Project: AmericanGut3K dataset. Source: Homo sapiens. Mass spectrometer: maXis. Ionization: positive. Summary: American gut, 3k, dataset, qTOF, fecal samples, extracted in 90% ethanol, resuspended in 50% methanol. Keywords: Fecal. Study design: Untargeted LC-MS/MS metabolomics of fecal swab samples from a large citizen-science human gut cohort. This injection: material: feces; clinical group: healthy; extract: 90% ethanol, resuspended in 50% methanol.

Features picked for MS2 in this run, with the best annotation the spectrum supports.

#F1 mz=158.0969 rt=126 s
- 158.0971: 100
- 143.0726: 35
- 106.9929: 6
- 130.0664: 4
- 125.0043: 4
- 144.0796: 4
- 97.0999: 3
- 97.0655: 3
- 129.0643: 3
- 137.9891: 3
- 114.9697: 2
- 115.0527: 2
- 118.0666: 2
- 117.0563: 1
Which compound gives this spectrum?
The ion is C11H12N+. Possibly formed in the source. Estimated probability 0.99.
Annotated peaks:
m/z 143.0726 C10H9N+•
m/z 158.0971 precursor

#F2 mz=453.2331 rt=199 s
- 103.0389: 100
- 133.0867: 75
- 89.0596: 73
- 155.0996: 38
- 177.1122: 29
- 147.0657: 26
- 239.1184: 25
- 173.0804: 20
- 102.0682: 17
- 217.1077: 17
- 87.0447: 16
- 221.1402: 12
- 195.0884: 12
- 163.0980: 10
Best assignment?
The ion is C20H37O11+. Estimated probability 0.90.
Annotated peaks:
m/z 87.0447 C4H7O2+
m/z 89.0596 C4H9O2+
m/z 103.0389 C4H7O3+
m/z 147.0657 C6H11O4+
m/z 173.0804 C8H13O4+
m/z 177.1122 C8H17O4+
m/z 217.1077 C10H17O5+

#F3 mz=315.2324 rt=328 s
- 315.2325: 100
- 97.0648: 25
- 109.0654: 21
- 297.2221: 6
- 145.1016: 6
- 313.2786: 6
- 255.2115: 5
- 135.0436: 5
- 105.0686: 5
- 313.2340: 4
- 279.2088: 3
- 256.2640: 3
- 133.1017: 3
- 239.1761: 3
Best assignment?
The ion is C21H31O2+. Likely class: Steroids and steroid derivatives. Estimated probability 1.00.
Annotated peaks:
m/z 97.0648 C6H9O+
m/z 109.0654 C7H9O+
m/z 135.0436 C8H7O2+
m/z 145.1016 C11H13+
m/z 255.2115 C19H27+
m/z 297.2221 C21H29O+
m/z 315.2325 precursor
Candidates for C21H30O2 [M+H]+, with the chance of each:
progesterone, CC(=O)C1CCC2C3CCC4=CC(=O)CCC4(C)C3CCC12C: 0.26
CC1C=CC2C3CCC4=CC(=O)CCC4(C)C3CCC2(C)C1O: 0.05
CC1(C)CC2C3CCC4=CC(=O)CCC4(C)C3CCC2(C)C1=O: 0.04
other: 0.65

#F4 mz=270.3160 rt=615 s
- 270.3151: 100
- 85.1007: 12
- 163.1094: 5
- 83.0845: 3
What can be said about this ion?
The ion is C18H40N+. Likely class: Organonitrogen compounds. Estimated probability 1.00.
Annotated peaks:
m/z 85.1007 C6H13+
m/z 270.3151 precursor
